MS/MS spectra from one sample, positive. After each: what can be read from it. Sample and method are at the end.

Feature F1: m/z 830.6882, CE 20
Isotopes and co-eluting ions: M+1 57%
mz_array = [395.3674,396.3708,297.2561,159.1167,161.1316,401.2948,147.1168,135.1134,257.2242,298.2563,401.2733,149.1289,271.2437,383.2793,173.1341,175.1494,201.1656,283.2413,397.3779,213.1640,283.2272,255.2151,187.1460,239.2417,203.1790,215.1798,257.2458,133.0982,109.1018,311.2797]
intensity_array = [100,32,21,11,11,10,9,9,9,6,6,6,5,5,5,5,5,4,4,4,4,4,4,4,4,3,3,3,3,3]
label = ["C29H47+","","C22H33+","C12H15+","C12H17+","","C11H15+","","C19H29+","C21H32N+","","","C20H31+","C22H39O5+","C13H17+","C13H19+","C15H21+","C21H31+","","","","","C14H19+","","C15H23+","C16H23+","","","C8H13+",""]
Assignment: [M+NH4]+ of C51H88O7; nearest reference C12CCC(C(C)C=CC(CC)C(C)C)C1(C)CCC1C2CC=C2CC(OC3OC(COC(=O)CCCCCCCCCCCCCCC)C(O)C(O)C3O)CCC21C, or a close isomer. Chain, branch and double-bond positions are not determined. (Lipids and lipid-like molecules > Steroids and steroid derivatives). Elutes at 353 s.

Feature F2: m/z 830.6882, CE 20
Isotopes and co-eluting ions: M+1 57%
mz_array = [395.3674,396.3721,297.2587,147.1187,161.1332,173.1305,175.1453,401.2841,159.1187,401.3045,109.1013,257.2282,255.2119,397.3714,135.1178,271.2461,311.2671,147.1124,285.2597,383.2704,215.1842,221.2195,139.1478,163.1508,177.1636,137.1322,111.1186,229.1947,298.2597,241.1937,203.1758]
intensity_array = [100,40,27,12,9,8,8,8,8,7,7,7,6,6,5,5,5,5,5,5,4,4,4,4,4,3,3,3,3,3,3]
label = ["C29H47+","","C22H33+","C11H15+","C12H17+","C13H17+","","","","","C8H13+","C19H29+","C19H27+","","C10H15+","","","","","","","","C10H19+","","","C10H17+","","","","C18H25+",""]
Assignment: [M+NH4]+ of C51H88O7; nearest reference CCCCCCCCCCCCCCCC(=O)OCC1OC(OC2CCC3(C)C(=CCC4C3CCC3(C)C(C(C)C=CC(CC)C(C)C)CCC43)C2)C(O)C(O)C1O, or a close isomer. Chain, branch and double-bond positions are not determined. Elutes at 353 s.

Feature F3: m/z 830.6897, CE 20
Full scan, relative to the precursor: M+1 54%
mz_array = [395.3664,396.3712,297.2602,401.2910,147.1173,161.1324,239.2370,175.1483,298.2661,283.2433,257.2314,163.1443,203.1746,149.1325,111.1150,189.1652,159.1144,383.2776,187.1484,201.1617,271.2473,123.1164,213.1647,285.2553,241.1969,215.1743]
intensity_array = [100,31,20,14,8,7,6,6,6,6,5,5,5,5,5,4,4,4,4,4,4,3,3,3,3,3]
label = ["C29H47+","","C22H33+","C22H41O6+","C11H15+","C12H17+","C16H31O+","C13H19+","","C21H31+","","","","C11H17+","","C14H21+","","","C14H19+","","","C9H15+","","","C18H25+",""]
Assignment: C51H88O7, [M+NH4]+: CCCCCCCCCCCCCCCC(=O)OCC1OC(OC2CCC3(C)C(=CCC4C3CCC3(C)C(C(C)C=CC(CC)C(C)C)CCC43)C2)C(O)C(O)C1O or an isomer (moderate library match). Chain, branch and double-bond positions are not determined. Elutes at 353 s.

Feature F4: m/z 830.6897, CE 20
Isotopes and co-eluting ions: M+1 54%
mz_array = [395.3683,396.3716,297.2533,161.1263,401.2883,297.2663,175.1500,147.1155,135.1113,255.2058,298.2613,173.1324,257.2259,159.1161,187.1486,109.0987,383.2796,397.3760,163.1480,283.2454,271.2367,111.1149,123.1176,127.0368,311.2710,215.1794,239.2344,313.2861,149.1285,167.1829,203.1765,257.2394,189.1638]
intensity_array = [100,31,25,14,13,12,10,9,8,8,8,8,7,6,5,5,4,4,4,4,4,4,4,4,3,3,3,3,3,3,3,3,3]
label = ["C29H47+","","","","","","C13H19+","C11H15+","","","","C13H17+","C19H29+","C12H15+","C14H19+","","C22H39O5+","","","","","","C9H15+","","C23H35+","C16H23+","C16H31O+","C23H37+","","","","","C14H21+"]
Assignment: Level 3: C51H88O7 | [M+NH4]+ | CCCCCCCCCCCCCCCC(=O)OCC1OC(OC2CCC3(C)C(=CCC4C3CCC3(C)C(C(C)C=CC(CC)C(C)C)CCC43)C2)C(O)C(O)C1O or isomer The spectrum does not place double bonds or branches. Elutes at 354 s.

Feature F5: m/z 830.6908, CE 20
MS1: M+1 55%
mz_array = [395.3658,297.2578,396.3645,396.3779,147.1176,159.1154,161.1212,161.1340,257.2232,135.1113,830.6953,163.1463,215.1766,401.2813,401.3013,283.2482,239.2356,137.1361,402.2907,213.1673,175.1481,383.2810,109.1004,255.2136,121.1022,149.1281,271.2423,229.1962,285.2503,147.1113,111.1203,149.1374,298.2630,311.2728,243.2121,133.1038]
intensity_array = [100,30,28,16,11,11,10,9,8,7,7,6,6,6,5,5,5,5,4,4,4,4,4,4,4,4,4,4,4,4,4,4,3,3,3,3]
label = ["C29H47+","C22H33+","C28H46N+","","C11H15+","C12H15+","","C12H17+","","","precursor","C12H19+","","C29H37O+","C26H41O3+","","C16H31O+","","","","C13H19+","C22H39O5+","C8H13+","C19H27+","C9H13+","","C20H31+","","","","","","","","",""]
Assignment: The ion is C51H92NO7+. (p = 1.00). Elutes at 354 s.

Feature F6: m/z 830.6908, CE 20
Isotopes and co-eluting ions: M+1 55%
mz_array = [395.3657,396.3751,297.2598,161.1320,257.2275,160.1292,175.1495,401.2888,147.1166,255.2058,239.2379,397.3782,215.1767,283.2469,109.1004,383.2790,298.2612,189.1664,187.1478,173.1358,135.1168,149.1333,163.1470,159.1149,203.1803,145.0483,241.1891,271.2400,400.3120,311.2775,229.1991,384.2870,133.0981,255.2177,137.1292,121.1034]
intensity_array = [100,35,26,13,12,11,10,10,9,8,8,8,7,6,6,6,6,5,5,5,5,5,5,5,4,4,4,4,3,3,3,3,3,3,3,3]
label = ["C29H47+","","C22H33+","C12H17+","C19H29+","","C13H19+","C22H41O6+","C11H15+","","C16H31O+","","","","C8H13+","C22H39O5+","","","C14H19+","","C10H15+","C11H17+","","","C15H23+","C6H9O4+","","C20H31+","","","","","","","",""]
Assignment: [M+NH4]+ of C51H88O7; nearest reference CCCCCCCCCCCCCCCC(=O)OCC1OC(OC2CCC3(C)C(=CCC4C3CCC3(C)C(C(C)C=CC(CC)C(C)C)CCC43)C2)C(O)C(O)C1O, or a close isomer. Chain isomers are possible. Elutes at 354 s.

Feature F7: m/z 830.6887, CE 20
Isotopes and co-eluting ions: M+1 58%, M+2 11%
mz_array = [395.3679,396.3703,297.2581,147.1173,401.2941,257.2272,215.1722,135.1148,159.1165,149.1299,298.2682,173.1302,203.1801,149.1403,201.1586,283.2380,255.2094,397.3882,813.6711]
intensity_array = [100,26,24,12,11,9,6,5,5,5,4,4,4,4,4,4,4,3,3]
label = ["C29H47+","","C22H33+","C11H15+","","C19H29+","","","C12H15+","","","","C15H23+","","","","C19H27+","",""]
Assignment: C51H88O7, [M+NH4]+: CCCCCCCCCCCCCCCC(=O)OCC1OC(OC2CCC3(C)C(=CCC4C3CCC3(C)C(C(C)C=CC(CC)C(C)C)CCC43)C2)C(O)C(O)C1O or an isomer (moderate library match). Chain, branch and double-bond positions are not determined. Elutes at 355 s.

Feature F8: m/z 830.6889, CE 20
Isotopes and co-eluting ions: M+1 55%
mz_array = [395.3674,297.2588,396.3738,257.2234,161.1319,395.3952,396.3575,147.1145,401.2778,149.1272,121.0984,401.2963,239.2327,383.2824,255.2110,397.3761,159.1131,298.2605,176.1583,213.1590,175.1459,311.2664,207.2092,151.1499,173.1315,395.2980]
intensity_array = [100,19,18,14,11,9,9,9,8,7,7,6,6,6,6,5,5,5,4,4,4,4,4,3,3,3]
label = ["C29H47+","C22H33+","","","C12H17+","","","","","","","","","","C19H27+","","","","","","","","","","C13H17+",""]
Assignment: C51H88O7, [M+NH4]+: CCCCCCCCCCCCCCCC(=O)OCC1OC(OC2CCC3(C)C(=CCC4C3CCC3(C)C(C(C)C=CC(CC)C(C)C)CCC43)C2)C(O)C(O)C1O or an isomer (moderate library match). Chain, branch and double-bond positions are not determined. Class: Lipids and lipid-like molecules > Steroids and steroid derivatives. Elutes at 355 s.

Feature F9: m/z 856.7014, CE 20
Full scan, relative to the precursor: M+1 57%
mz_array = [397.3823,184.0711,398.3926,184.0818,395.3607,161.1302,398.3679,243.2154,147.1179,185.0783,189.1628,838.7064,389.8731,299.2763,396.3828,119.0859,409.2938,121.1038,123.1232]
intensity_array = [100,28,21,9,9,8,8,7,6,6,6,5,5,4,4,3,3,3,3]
label = ["C29H49+","","","","","","","","C11H15+","","C14H21+","","","","","C9H11+","","",""]
Assignment: [M+NH4]+ of C53H90O7. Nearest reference: *OCC1OC(OC2CCC3(C)C(=CCC4C3CCC3(C)C(C(C)CCC(CC)C(C)C)CCC43)C2)C(O)C(O)C1O with * = one 18:2 acyl chain; the fit is partial. Elutes at 356 s.

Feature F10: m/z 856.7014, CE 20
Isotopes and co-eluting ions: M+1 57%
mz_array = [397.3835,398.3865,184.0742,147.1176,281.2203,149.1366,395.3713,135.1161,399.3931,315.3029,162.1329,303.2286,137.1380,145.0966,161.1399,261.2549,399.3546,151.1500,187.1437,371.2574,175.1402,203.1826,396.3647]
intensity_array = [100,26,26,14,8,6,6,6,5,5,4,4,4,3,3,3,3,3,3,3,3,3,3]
label = ["C29H49+","","C12H10NO+","C11H15+","","","C29H47+","C10H15+","","C23H39+","","C20H31O2+","","","","","","","","","","",""]
Assignment: The ion is C53H94NO7+. Likely class: Steroids and steroid derivatives. (p = 0.99). Elutes at 356 s.

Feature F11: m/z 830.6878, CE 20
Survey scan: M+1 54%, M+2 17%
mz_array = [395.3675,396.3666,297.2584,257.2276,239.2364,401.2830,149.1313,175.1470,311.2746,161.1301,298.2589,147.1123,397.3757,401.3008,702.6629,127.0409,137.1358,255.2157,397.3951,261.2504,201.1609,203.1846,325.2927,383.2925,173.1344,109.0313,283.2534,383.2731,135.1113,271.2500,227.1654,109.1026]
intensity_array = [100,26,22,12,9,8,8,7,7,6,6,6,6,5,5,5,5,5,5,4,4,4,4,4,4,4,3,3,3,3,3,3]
label = ["C29H47+","C28H46N+","C22H33+","C19H29+","C16H31O+","C29H37O+","C11H17+","C13H19+","C23H35+","","","","","C26H41O3+","","","","","","","","","C24H37+","","","","","","","","",""]
Assignment: The ion is C51H92NO7+. (p = 0.99). Elutes at 357 s.

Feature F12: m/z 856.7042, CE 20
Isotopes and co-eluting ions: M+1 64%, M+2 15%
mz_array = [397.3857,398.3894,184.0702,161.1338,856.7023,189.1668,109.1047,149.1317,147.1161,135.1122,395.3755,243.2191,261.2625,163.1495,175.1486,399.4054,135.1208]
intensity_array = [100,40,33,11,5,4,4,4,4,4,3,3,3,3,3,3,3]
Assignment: Unknown. Elutes at 357 s.

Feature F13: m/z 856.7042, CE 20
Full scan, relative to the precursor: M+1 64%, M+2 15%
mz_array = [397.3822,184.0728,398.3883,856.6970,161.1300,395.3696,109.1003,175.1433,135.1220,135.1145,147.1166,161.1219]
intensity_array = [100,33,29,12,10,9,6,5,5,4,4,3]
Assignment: Unassigned. Elutes at 357 s.

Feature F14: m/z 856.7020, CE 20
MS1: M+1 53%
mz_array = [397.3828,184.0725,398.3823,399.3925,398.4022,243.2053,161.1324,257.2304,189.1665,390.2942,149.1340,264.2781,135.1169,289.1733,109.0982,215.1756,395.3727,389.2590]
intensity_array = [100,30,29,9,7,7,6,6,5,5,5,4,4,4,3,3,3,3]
label = ["C29H49+","","C28H48N+","","C25H52NO2+","","C12H17+","","","","C11H17+","","","","","","",""]
Assignment: The ion is C53H94NO7+. Likely class: Steroids and steroid derivatives. (p = 0.97). Elutes at 358 s.

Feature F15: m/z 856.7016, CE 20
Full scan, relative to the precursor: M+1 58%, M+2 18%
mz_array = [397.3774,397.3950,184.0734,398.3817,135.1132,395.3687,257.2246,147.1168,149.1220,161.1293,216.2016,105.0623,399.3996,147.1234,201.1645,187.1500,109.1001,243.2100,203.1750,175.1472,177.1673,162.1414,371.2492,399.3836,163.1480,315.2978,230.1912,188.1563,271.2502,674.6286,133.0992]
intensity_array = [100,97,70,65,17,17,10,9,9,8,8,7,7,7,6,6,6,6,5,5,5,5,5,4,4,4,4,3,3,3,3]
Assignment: Not annotated. Elutes at 359 s.

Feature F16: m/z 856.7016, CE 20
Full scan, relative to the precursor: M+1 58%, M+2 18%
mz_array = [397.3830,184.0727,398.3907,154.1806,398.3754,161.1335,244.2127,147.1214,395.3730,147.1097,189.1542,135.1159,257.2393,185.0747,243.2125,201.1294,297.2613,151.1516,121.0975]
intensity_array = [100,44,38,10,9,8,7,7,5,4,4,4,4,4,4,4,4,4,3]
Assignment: No confident match or formula. Elutes at 359 s.

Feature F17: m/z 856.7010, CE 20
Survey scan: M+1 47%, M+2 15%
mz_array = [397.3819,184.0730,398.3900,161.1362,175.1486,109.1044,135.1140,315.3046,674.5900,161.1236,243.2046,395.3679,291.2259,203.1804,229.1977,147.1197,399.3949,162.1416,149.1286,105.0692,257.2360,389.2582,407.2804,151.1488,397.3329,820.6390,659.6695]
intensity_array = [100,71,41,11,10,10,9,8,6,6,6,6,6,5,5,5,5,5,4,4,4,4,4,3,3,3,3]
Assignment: Not annotated. Elutes at 359 s.

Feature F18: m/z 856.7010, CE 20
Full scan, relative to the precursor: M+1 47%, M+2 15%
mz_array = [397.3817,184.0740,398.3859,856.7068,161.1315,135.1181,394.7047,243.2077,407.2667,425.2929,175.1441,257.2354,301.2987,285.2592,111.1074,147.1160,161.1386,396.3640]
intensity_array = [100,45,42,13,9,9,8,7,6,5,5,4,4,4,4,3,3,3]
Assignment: Unknown. Elutes at 359 s.

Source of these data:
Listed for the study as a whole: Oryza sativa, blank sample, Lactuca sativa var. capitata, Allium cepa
MS platform: Waters Xevo G2 Q-Tof
Sample metadata: organism: Solanum tuberosum; tissue: tuber; cultivar: Danshaku
Title: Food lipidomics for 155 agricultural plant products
